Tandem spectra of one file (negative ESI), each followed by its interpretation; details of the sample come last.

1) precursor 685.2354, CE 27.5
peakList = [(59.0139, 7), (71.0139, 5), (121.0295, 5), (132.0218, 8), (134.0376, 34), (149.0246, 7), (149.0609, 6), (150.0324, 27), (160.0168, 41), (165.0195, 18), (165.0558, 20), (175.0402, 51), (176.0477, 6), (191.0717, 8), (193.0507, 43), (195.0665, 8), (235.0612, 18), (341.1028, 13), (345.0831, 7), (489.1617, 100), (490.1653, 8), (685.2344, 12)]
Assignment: C31H41O17-; most likely C31H42O17 as [M-H]-. No structure assigned. (p = 0.99).
Assigned peaks: 59.0139 C2H3O2-; 71.0139 C3H3O2-; 121.0295 C7H5O2-; 134.0376 C8H6O2-•; 149.0246 C8H5O3-; 149.0609 C9H9O2-; 150.0324 C8H6O3-•; 165.0195 C8H5O4-; 165.0558 C9H9O3-; 175.0402 C10H7O3-; 191.0717 C11H11O3-; 193.0507 C10H9O4-; 195.0665 C10H11O4-; 235.0612 C12H11O5-; 341.1028 C19H17O6-; 345.0831 C14H17O10-; 489.1617 C21H29O13- (C10H12O4 lost); 685.2344 C31H41O17- (precursor)
Ranked candidates for C31H42O17 [M-H]-: 10% COc1cc(C(O)C(CO)Oc2ccc(C=CC(=O)OCC3OC(OCC(O)C(O)C(O)CO)C(O)C(O)C3O)cc2OC)ccc1O (in silico); 90% not listed

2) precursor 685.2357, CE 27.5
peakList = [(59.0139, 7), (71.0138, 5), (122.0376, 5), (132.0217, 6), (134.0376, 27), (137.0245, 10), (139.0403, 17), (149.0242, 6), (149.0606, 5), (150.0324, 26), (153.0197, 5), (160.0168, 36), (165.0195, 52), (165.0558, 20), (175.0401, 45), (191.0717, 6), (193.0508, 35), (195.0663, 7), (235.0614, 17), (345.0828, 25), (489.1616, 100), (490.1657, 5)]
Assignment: C31H41O17-; most likely C31H42O17 as [M-H]-. No structure assigned. (p = 0.98).
Assigned peaks: 59.0139 C2H3O2-; 71.0138 C3H3O2-; 134.0376 C8H6O2-•; 137.0245 C7H5O3-; 139.0403 C7H7O3-; 149.0242 C8H5O3-; 149.0606 C9H9O2-; 150.0324 C8H6O3-•; 153.0197 C7H5O4-; 165.0195 C8H5O4-; 165.0558 C9H9O3-; 175.0401 C10H7O3-; 191.0717 C11H11O3-; 193.0508 C10H9O4-; 195.0663 C10H11O4-; 235.0614 C12H11O5-; 345.0828 C14H17O10-; 489.1616 C21H29O13- (C10H12O4 lost)
Ranked candidates for C31H42O17 [M-H]-: 10% COc1cc(C(O)C(CO)Oc2ccc(C=CC(=O)OCC3OC(OCC(O)C(O)C(O)CO)C(O)C(O)C3O)cc2OC)ccc1O (in silico); 90% not listed

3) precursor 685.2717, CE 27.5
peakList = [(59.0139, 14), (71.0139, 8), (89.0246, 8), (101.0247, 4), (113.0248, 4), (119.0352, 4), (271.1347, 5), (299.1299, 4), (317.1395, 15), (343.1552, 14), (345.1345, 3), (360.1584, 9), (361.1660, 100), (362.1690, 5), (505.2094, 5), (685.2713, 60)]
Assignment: C32H45O16-; most likely C32H46O16 as [M-H]-. No structure assigned. (p = 0.98).
Assigned peaks: 59.0139 C2H3O2-; 71.0139 C3H3O2-; 89.0246 C3H5O3-; 101.0247 C4H5O3-; 113.0248 C5H5O3-; 119.0352 C4H7O4-; 271.1347 C17H19O3-; 317.1395 C18H21O5-; 343.1552 C20H23O5-; 361.1660 C20H25O6-; 505.2094 C26H33O10- (C6H12O6 lost); 685.2713 C32H45O16- (precursor)

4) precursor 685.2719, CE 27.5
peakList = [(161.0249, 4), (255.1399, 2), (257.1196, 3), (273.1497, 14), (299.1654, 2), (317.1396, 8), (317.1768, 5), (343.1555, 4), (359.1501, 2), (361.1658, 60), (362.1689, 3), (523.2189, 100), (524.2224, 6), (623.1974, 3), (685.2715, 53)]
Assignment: C32H45O16-; most likely C32H46O16 as [M-H]-. No structure assigned. (p = 0.98).
Assigned peaks: 161.0249 C9H5O3-; 273.1497 C17H21O3-; 317.1396 C18H21O5-; 317.1768 C19H25O4-; 361.1658 C20H25O6-; 523.2189 C26H35O11- (C6H10O5 lost); 685.2715 C32H45O16- (precursor)

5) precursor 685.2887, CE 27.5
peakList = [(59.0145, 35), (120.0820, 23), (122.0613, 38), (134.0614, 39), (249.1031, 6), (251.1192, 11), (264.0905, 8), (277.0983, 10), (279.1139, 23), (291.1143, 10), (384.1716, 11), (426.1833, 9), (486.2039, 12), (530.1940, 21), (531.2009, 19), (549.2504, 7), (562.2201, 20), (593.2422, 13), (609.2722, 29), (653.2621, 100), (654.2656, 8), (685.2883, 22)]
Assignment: C37H41N4O9-; most likely C37H42N4O9 as [M-H]-. No structure assigned. Likely class: Tetrapyrroles and derivatives. (p = 1.00).
Assigned peaks: 59.0145 C2H3O2-; 120.0820 C8H10N-; 122.0613 C7H8NO-; 134.0614 C8H8NO-; 249.1031 C16H13N2O-; 251.1192 C16H15N2O-; 277.0983 C17H13N2O2-; 279.1139 C17H15N2O2-; 291.1143 C18H15N2O2-; 384.1716 C24H22N3O2-; 426.1833 C26H24N3O3-; 486.2039 C28H28N3O5- (C9H13NO4 lost); 530.1940 C29H28N3O7- (C8H13NO2 lost); 531.2009 C29H29N3O7-•; 562.2201 C30H32N3O8- (C7H9NO lost); 593.2422 C34H33N4O6- (C3H8O3 lost); 609.2722 C35H37N4O6- (C2H4O3 lost); 653.2621 C36H37N4O8- (CH4O lost); 685.2883 C37H41N4O9- (precursor)
Ranked candidates for C37H42N4O9 [M-H]-: 17% C=CC1=C(C)C(Cc2[nH]c(C3c4[nH]c(Cc5[nH]c(C=O)c(C)c5CCOC(C)=O)c(C)c4C(=O)C3C(=O)OC)c(CCC(=O)O)c2C)NC1=O (in silico); 83% not listed

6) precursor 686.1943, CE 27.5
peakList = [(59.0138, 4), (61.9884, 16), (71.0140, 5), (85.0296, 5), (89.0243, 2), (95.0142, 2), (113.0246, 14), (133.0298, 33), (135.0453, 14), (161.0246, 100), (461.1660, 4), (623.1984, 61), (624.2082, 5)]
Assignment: Ion formula probably C29H36NO18-. (p = 0.51).
Assigned peaks: 59.0138 C2H3O2-; 71.0140 C3H3O2-; 85.0296 C4H5O2-; 113.0246 C5H5O3-; 133.0298 C8H5O2-; 135.0453 C8H7O2-; 161.0246 C9H5O3-; 461.1660 C20H29O12-

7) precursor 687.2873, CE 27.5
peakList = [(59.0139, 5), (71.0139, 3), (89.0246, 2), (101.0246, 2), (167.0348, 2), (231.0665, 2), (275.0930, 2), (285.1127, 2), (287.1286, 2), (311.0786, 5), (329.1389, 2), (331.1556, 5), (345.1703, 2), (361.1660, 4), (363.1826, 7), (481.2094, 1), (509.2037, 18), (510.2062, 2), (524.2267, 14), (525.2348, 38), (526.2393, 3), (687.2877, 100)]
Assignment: C32H47O16-; most likely C32H48O16 as [M-H]-. No structure assigned. (p = 0.82).
Assigned peaks: 59.0139 C2H3O2-; 71.0139 C3H3O2-; 89.0246 C3H5O3-; 101.0246 C4H5O3-; 167.0348 C8H7O4-; 231.0665 C13H11O4-; 275.0930 C15H15O5-; 285.1127 C17H17O4-; 287.1286 C17H19O4-; 311.0786 C14H15O8-; 329.1389 C19H21O5-; 331.1556 C19H23O5-; 345.1703 C20H25O5-; 361.1660 C20H25O6-; 363.1826 C20H27O6-; 509.2037 C25H33O11- (C7H14O5 lost); 524.2267 C26H36O11-•; 525.2348 C26H37O11- (C6H10O5 lost); 687.2877 C32H47O16- (precursor)

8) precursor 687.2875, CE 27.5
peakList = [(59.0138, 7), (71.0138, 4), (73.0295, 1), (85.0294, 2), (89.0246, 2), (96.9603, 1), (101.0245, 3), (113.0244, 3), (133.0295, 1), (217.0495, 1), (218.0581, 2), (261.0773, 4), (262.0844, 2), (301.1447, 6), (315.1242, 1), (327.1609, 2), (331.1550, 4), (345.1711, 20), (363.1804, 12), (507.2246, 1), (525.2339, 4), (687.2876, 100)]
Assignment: C32H47O16-; most likely C32H48O16 as [M-H]-. No structure assigned. (p = 0.96).
Assigned peaks: 59.0138 C2H3O2-; 71.0138 C3H3O2-; 73.0295 C3H5O2-; 85.0294 C4H5O2-; 89.0246 C3H5O3-; 101.0245 C4H5O3-; 113.0244 C5H5O3-; 133.0295 C8H5O2-; 261.0773 C14H13O5-; 301.1447 C18H21O4-; 315.1242 C18H19O5-; 327.1609 C20H23O4-; 331.1550 C19H23O5-; 345.1711 C20H25O5-; 507.2246 C26H35O10- (C6H12O6 lost); 525.2339 C26H37O11- (C6H10O5 lost); 687.2876 C32H47O16- (precursor)

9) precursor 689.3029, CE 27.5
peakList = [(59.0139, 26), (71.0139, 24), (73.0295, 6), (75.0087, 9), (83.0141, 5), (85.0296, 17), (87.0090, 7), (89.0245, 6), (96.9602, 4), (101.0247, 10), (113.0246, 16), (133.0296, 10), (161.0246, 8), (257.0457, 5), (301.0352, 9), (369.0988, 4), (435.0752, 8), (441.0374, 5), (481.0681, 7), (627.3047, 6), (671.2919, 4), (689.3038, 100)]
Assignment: Ion formula probably C32H49O16-. (p = 0.87).
Assigned peaks: 59.0139 C2H3O2-; 71.0139 C3H3O2-; 73.0295 C3H5O2-; 75.0087 C2H3O3-; 83.0141 C4H3O2-; 85.0296 C4H5O2-; 87.0090 C3H3O3-; 89.0245 C3H5O3-; 101.0247 C4H5O3-; 113.0246 C5H5O3-; 133.0296 C8H5O2-; 161.0246 C9H5O3-; 257.0457 C14H9O5-; 301.0352 C15H9O7-; 369.0988 C20H17O7-; 627.3047 C31H47O13- (CH2O3 lost); 671.2919 C32H47O15- (H2O lost); 689.3038 C32H49O16- (precursor)

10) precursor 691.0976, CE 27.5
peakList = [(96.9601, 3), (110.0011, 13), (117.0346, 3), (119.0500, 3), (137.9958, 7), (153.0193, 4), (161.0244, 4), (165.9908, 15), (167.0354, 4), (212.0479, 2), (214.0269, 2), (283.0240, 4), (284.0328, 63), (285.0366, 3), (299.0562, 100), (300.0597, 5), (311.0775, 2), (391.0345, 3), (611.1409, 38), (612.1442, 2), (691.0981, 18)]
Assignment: C30H27O17S-; most likely C30H28O17S as [M-H]-. No structure assigned. (p = 0.99).
Assigned peaks: 153.0193 C7H5O4-; 161.0244 C9H5O3-; 284.0328 C15H8O6-•; 299.0562 C16H11O6-; 611.1409 C30H27O14- (SO3 lost); 691.0981 C30H27O17S- (precursor)

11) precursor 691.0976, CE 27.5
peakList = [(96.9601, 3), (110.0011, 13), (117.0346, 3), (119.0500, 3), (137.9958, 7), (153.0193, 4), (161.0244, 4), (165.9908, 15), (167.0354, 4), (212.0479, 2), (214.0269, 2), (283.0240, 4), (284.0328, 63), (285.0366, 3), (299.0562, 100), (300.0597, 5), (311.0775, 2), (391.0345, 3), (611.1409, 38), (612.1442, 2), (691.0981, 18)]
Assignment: C30H27O17S-; most likely C30H28O17S as [M-H]-. No structure assigned. (p = 0.99).
Assigned peaks: 153.0193 C7H5O4-; 161.0244 C9H5O3-; 284.0328 C15H8O6-•; 299.0562 C16H11O6-; 611.1409 C30H27O14- (SO3 lost); 691.0981 C30H27O17S- (precursor)

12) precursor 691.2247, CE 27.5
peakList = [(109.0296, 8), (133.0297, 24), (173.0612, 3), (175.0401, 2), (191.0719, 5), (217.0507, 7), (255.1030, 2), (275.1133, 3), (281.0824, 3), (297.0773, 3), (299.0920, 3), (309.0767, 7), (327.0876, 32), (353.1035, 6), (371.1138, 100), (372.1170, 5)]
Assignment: C33H39O16-; most likely C33H40O16 as [M-H]-. No structure assigned. (p = 0.84).
Assigned peaks: 109.0296 C6H5O2-; 133.0297 C8H5O2-; 191.0719 C11H11O3-; 217.0507 C12H9O4-; 309.0767 C18H13O5-; 327.0876 C18H15O6-; 353.1035 C20H17O6-; 371.1138 C20H19O7-

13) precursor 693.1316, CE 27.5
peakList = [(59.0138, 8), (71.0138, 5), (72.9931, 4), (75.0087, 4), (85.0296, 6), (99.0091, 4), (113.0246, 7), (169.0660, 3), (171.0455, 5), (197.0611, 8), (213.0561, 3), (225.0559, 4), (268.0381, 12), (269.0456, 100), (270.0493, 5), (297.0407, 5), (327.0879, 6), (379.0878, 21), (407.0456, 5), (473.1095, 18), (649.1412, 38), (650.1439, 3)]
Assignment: C30H29O19-; most likely C30H30O19 as [M-H]-. No structure assigned. (p = 0.99).
Assigned peaks: 59.0138 C2H3O2-; 71.0138 C3H3O2-; 72.9931 C2HO3-; 75.0087 C2H3O3-; 85.0296 C4H5O2-; 113.0246 C5H5O3-; 171.0455 C11H7O2-; 197.0611 C13H9O2-; 268.0381 C15H8O5-•; 269.0456 C15H9O5-; 297.0407 C16H9O6-; 327.0879 C18H15O6-; 379.0878 C14H19O12-; 473.1095 C23H21O11-; 649.1412 C29H29O17- (CO2 lost)

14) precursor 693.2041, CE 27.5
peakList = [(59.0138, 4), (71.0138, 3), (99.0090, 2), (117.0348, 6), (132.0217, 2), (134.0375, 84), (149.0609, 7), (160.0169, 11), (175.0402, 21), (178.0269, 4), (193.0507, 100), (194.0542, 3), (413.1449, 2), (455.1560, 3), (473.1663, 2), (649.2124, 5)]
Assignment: C32H37O17-; most likely C32H38O17 as [M-H]-. No structure assigned. Likely class: Cinnamic acids and derivatives. (p = 0.95).
Assigned peaks: 59.0138 C2H3O2-; 117.0348 C8H5O-; 134.0375 C8H6O2-•; 149.0609 C9H9O2-; 175.0402 C10H7O3-; 193.0507 C10H9O4-; 649.2124 C31H37O15- (CO2 lost)

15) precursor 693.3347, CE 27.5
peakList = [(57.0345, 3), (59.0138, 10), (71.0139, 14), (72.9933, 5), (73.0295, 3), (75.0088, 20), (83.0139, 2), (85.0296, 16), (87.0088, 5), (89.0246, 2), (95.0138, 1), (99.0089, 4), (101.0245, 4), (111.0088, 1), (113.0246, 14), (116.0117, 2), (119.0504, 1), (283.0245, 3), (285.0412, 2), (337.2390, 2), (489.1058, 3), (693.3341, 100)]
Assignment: Ion formula probably C32H53O16-. (p = 0.63).
Assigned peaks: 57.0345 C3H5O-; 59.0138 C2H3O2-; 71.0139 C3H3O2-; 72.9933 C2HO3-; 73.0295 C3H5O2-; 75.0088 C2H3O3-; 83.0139 C4H3O2-; 85.0296 C4H5O2-; 87.0088 C3H3O3-; 89.0246 C3H5O3-; 95.0138 C5H3O2-; 99.0089 C4H3O3-; 101.0245 C4H5O3-; 111.0088 C5H3O3-; 113.0246 C5H5O3-; 119.0504 C8H7O-; 285.0412 C15H9O6-; 337.2390 C20H33O4-; 693.3341 C32H53O16- (precursor)

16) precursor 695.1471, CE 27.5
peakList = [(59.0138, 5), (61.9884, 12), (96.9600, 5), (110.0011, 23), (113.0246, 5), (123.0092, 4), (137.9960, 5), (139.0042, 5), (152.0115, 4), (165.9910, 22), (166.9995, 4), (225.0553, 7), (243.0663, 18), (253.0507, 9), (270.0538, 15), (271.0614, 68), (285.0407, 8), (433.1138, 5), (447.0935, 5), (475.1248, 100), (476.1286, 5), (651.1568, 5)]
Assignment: Composition C30H31O19-; not identified further. (p = 0.98).
Assigned peaks: 59.0138 C2H3O2-; 113.0246 C5H5O3-; 225.0553 C14H9O3-; 243.0663 C14H11O4-; 253.0507 C15H9O4-; 270.0538 C15H10O5-•; 271.0614 C15H11O5-; 285.0407 C15H9O6-; 433.1138 C21H21O10-; 447.0935 C21H19O11-; 475.1248 C23H23O11-; 651.1568 C29H31O17- (CO2 lost)

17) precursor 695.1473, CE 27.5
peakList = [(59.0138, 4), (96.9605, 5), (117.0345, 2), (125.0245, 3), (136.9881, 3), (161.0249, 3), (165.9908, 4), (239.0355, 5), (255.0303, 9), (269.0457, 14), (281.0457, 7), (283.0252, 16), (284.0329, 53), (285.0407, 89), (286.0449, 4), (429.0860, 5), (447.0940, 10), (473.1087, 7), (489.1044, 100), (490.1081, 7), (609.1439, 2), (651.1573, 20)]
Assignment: [M-H]- of C30H32O19: Kaempferol 3-(6''-malonylglucoside)-7-glucoside, O=C(O)CC(=O)OCC1OC(Oc2c(-c3ccc(O)cc3)oc3cc(OC4OC(CO)C(O)C(O)C4O)cc(O)c3c2=O)C(O)C(O)C1O, or an isomer much like it. (p = 0.94).
Assigned peaks: 59.0138 C2H3O2-; 269.0457 C15H9O5-; 281.0457 C16H9O5-; 284.0329 C15H8O6-•; 285.0407 C15H9O6-; 447.0940 C21H19O11-; 473.1087 C23H21O11-; 489.1044 C23H21O12-; 651.1573 C29H31O17- (CO2 lost)

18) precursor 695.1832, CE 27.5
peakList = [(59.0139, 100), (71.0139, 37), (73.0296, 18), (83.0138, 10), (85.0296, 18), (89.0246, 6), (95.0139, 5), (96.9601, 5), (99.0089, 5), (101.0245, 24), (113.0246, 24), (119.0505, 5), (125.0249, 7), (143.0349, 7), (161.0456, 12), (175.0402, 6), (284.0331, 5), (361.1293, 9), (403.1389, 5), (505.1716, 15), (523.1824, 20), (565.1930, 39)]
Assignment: Ion formula probably C31H35O18-. (p = 0.66).
Assigned peaks: 59.0139 C2H3O2-; 71.0139 C3H3O2-; 73.0296 C3H5O2-; 83.0138 C4H3O2-; 85.0296 C4H5O2-; 89.0246 C3H5O3-; 95.0139 C5H3O2-; 99.0089 C4H3O3-; 101.0245 C4H5O3-; 113.0246 C5H5O3-; 119.0505 C8H7O-; 125.0249 C6H5O3-; 143.0349 C6H7O4-; 161.0456 C6H9O5-; 175.0402 C10H7O3-; 361.1293 C19H21O7-; 505.1716 C25H29O11- (C6H6O7 lost); 523.1824 C25H31O12- (C6H4O6 lost); 565.1930 C27H33O13- (C4H2O5 lost)

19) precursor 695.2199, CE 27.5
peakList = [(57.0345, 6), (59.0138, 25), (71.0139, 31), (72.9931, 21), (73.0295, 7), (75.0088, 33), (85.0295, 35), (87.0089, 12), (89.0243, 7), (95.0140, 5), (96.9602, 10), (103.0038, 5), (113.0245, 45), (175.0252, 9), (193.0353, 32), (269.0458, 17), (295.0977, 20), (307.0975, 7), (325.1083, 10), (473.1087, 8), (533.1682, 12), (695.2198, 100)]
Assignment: C32H39O17-; most likely C32H40O17 as [M-H]-. No structure assigned. (p = 0.99).
Assigned peaks: 57.0345 C3H5O-; 59.0138 C2H3O2-; 71.0139 C3H3O2-; 72.9931 C2HO3-; 73.0295 C3H5O2-; 75.0088 C2H3O3-; 85.0295 C4H5O2-; 87.0089 C3H3O3-; 89.0243 C3H5O3-; 95.0140 C5H3O2-; 103.0038 C3H3O4-; 113.0245 C5H5O3-; 175.0252 C6H7O6-; 193.0353 C6H9O7-; 269.0458 C15H9O5-; 295.0977 C18H15O4-; 307.0975 C19H15O4-; 325.1083 C19H17O5-; 473.1087 C23H21O11-; 533.1682 C26H29O12- (C6H10O5 lost); 695.2198 C32H39O17- (precursor)

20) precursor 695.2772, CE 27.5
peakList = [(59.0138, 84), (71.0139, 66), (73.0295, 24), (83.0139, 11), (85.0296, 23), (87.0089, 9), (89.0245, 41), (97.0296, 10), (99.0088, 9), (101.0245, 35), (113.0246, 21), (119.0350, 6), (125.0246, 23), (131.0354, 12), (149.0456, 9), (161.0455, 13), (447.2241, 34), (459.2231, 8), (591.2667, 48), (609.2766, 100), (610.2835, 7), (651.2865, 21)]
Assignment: Ion formula probably C30H47O18-. (p = 0.78).
Assigned peaks: 59.0138 C2H3O2-; 71.0139 C3H3O2-; 73.0295 C3H5O2-; 83.0139 C4H3O2-; 85.0296 C4H5O2-; 87.0089 C3H3O3-; 89.0245 C3H5O3-; 97.0296 C5H5O2-; 99.0088 C4H3O3-; 101.0245 C4H5O3-; 113.0246 C5H5O3-; 119.0350 C4H7O4-; 125.0246 C6H5O3-; 131.0354 C5H7O4-; 149.0456 C5H9O5-; 161.0455 C6H9O5-; 447.2241 C21H35O10-; 459.2231 C22H35O10-; 591.2667 C27H43O14- (C3H4O4 lost); 609.2766 C27H45O15- (C3H2O3 lost); 651.2865 C29H47O16- (CO2 lost)

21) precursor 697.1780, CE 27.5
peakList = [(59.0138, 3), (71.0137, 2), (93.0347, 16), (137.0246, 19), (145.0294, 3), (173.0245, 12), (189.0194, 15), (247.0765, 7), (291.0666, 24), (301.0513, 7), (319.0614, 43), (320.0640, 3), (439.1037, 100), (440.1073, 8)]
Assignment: C34H33O16-; most likely C34H34O16 as [M-H]-. No structure assigned. (p = 0.98).
Assigned peaks: 93.0347 C6H5O-; 137.0246 C7H5O3-; 247.0765 C17H11O2-; 291.0666 C18H11O4-; 319.0614 C19H11O5-; 439.1037 C23H19O9-

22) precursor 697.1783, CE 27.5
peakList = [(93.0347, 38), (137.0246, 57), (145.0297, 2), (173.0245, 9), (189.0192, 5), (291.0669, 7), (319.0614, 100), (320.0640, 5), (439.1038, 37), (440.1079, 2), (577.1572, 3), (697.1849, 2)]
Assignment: C34H33O16-; most likely C34H34O16 as [M-H]-. No structure assigned. (p = 0.98).
Assigned peaks: 93.0347 C6H5O-; 137.0246 C7H5O3-; 291.0669 C18H11O4-; 319.0614 C19H11O5-; 439.1038 C23H19O9-; 697.1849 C34H33O16- (precursor)

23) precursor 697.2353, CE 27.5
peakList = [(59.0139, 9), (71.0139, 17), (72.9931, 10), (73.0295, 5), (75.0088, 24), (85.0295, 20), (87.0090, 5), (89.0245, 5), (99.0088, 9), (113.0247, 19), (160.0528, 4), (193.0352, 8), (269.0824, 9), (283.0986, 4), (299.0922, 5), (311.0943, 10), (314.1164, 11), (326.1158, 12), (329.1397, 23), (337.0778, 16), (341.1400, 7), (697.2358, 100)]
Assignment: C32H41O17-; most likely C32H42O17 as [M-H]-. No structure assigned. (p = 0.97).
Assigned peaks: 59.0139 C2H3O2-; 71.0139 C3H3O2-; 72.9931 C2HO3-; 73.0295 C3H5O2-; 75.0088 C2H3O3-; 85.0295 C4H5O2-; 87.0090 C3H3O3-; 89.0245 C3H5O3-; 99.0088 C4H3O3-; 113.0247 C5H5O3-; 160.0528 C10H8O2-•; 193.0352 C6H9O7-; 269.0824 C16H13O4-; 283.0986 C17H15O4-; 299.0922 C17H15O5-; 314.1164 C18H18O5-•; 326.1158 C19H18O5-•; 329.1397 C19H21O5-; 337.0778 C12H17O11-; 341.1400 C20H21O5-; 697.2358 C32H41O17- (precursor)

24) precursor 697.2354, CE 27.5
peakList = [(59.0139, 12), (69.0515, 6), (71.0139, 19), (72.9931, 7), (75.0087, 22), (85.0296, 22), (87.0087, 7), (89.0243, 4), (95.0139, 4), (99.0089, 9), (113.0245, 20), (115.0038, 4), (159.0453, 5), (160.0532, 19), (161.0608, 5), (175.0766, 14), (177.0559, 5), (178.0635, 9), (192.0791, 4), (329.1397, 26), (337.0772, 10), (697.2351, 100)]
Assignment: C32H41O17-; most likely C32H42O17 as [M-H]-. No structure assigned. (p = 0.97).
Assigned peaks: 59.0139 C2H3O2-; 71.0139 C3H3O2-; 72.9931 C2HO3-; 75.0087 C2H3O3-; 85.0296 C4H5O2-; 87.0087 C3H3O3-; 89.0243 C3H5O3-; 95.0139 C5H3O2-; 99.0089 C4H3O3-; 113.0245 C5H5O3-; 115.0038 C4H3O4-; 159.0453 C10H7O2-; 160.0532 C10H8O2-•; 161.0608 C10H9O2-; 175.0766 C11H11O2-; 177.0559 C10H9O3-; 178.0635 C10H10O3-•; 192.0791 C11H12O3-•; 329.1397 C19H21O5-; 337.0772 C12H17O11-; 697.2351 C32H41O17- (precursor)

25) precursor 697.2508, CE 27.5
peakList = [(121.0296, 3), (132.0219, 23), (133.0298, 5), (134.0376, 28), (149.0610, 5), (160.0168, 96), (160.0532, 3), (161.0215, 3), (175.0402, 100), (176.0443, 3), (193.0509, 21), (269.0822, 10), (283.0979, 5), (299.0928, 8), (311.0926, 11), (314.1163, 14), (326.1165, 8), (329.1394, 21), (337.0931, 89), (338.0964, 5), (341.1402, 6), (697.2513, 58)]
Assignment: C36H41O14-; most likely C36H42O14 as [M-H]-. No structure assigned. (p = 0.99).
Assigned peaks: 133.0298 C8H5O2-; 134.0376 C8H6O2-•; 149.0610 C9H9O2-; 175.0402 C10H7O3-; 193.0509 C10H9O4-; 269.0822 C16H13O4-; 283.0979 C17H15O4-; 299.0928 C17H15O5-; 311.0926 C18H15O5-; 314.1163 C18H18O5-•; 329.1394 C19H21O5-; 337.0931 C16H17O8-; 341.1402 C20H21O5-; 697.2513 C36H41O14- (precursor)

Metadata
Species named by the depositors: Scutellaria barbata
Mass spectrometer: Q Exactive
Data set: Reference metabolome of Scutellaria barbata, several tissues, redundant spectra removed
